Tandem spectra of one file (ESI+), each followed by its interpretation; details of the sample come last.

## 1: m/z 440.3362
85.0288=1000 [C4H5O2+], 440.3362=566 [precursor], 60.0815=121 [C3H10N+], 67.0548=90 [C5H7+], 81.0703=85 [C6H9+]
281.1355=77, 95.0858=67 [C7H11+], 79.0547=48 [C6H7+], 144.1018=46 [C7H14NO2+], 93.0701=44 [C7H9+]
69.0705=44 [C5H9+], 55.0550=43 [C4H7+], 86.0321=41, 109.1014=40, 57.0342=32
83.0861=24, 107.0859=24, 121.1014=24, 145.0496=24, 269.1359=23
91.0547=22, 105.0701=20, 84.0813=19, 97.1014=17, 119.0856=15
117.0700=15, 135.1168=15, 295.1513=14, 95.0495=14, 57.0707=14
131.0855=14, 195.0918=13, 184.0741=13, 103.0394=12, 256.1006=12
107.0493=11
Assignment: Level 3: CAR 18:2;O | C25H45NO5 | [M+H]+. It comes off at 168 s.

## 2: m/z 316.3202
316.3203=1000 [precursor], 106.0865=347, 88.0761=248, 57.0706=175 [C4H9+], 70.0657=142
71.0861=95 [C5H11+], 85.1016=54 [C6H13+], 107.0900=16, 89.0794=11, 55.0549=9
298.3086=8, 70.0860=7, 58.0739=7, 102.0916=6, 81.0703=6
Assignment: Composition C19H42NO2+; not identified further. It comes off at 169 s.

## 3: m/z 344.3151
60.0450=1000 [C2H6NO+], 67.0548=294 [C5H7+], 308.2939=268, 81.0703=244 [C6H9+], 342.3723=204
240.2318=185 [C15H30NO+], 91.0546=183 [C7H7+], 85.0288=164 [C4H5O2+], 95.0858=143 [C7H11+], 79.0546=135 [C6H7+]
93.0701=125 [C7H9+], 69.0704=123 [C5H9+], 105.0700=120 [C8H9+], 57.0705=99 [C4H9+], 55.0549=97 [C4H7+]
109.1013=95 [C8H13+], 131.0855=92 [C10H11+], 117.0700=91 [C9H9+], 83.0858=81 [C6H11+], 71.0861=74 [C5H11+]
119.0855=68 [C9H11+], 129.0700=64, 107.0858=64 [C8H11+], 133.1011=59 [C10H13+], 81.0339=56 [C5H5O+]
95.0495=54 [C6H7O+], 309.2981=53, 121.1012=51 [C9H13+], 293.2112=49, 145.1008=49 [C11H13+]
143.0855=47, 157.1008=46, 107.0493=46 [C7H7O+], 109.0651=45 [C7H9O+], 241.2353=44
57.0342=41 [C3H5O+]
Assignment: Ion C20H42NO3+, likely [M+H]+ of C20H41NO3; structure open. It comes off at 169 s.

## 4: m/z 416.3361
85.0288=1000 [C4H5O2+], 416.3359=492 [precursor], 60.0814=94 [C3H10N+], 81.0703=58 [C6H9+], 69.0704=51 [C5H9+]
67.0548=49 [C5H7+], 86.0321=46, 55.0549=44 [C4H7+], 91.0547=39, 79.0547=37
95.0859=36, 93.0702=35, 105.0699=35, 119.0855=32, 144.1019=29
145.0490=29, 57.0342=28, 83.0859=25, 103.0392=24, 97.1012=21
131.0855=21, 117.0701=20, 399.3249=20, 57.0705=19, 109.1012=19
107.0854=19, 71.0860=18, 129.0698=16, 95.0495=16, 121.1012=14
133.1011=14, 151.1116=12, 145.1014=11, 135.1166=11, 58.0658=11
Assignment: Lipid: CAR 16:0;O (C23H45NO5, [M+H]+). It comes off at 170 s.

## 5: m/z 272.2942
272.2943=1000 [precursor], 57.0706=193 [C4H9+], 62.0607=183 [C2H8NO+], 71.0861=104 [C5H11+], 85.1016=53 [C6H13+]
81.0704=48 [C6H9+], 67.0549=30 [C5H7+], 91.0546=25, 79.0548=22, 105.0700=20
55.0550=20 [C4H7+], 131.0852=20, 95.0857=18 [C7H11+], 93.0703=17, 240.1955=17
117.0700=17, 119.0854=15, 145.1012=14, 133.1010=14, 69.0704=14 [C5H9+]
109.1014=14 [C8H13+], 161.0960=14, 254.2105=14, 159.0805=13, 157.1009=13
254.2844=13 [C17H36N+], 107.0859=12, 129.0698=11, 255.1737=11, 171.1176=10
95.0498=9, 147.0797=6, 123.1170=6, 97.1017=6, 121.1013=6
143.0855=6
Assignment: Ion C17H38NO+, likely [M+H]+ of C17H37NO; structure open. It comes off at 170 s.

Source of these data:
Organism: Mus musculus
Instrument: Q Exactive Plus
Material: oesophagus
Time: 17 days after infection
Treatment: uninfected, no treatment
Method: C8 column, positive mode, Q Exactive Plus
Strain: C3H/HeJ
Health: healthy
Title: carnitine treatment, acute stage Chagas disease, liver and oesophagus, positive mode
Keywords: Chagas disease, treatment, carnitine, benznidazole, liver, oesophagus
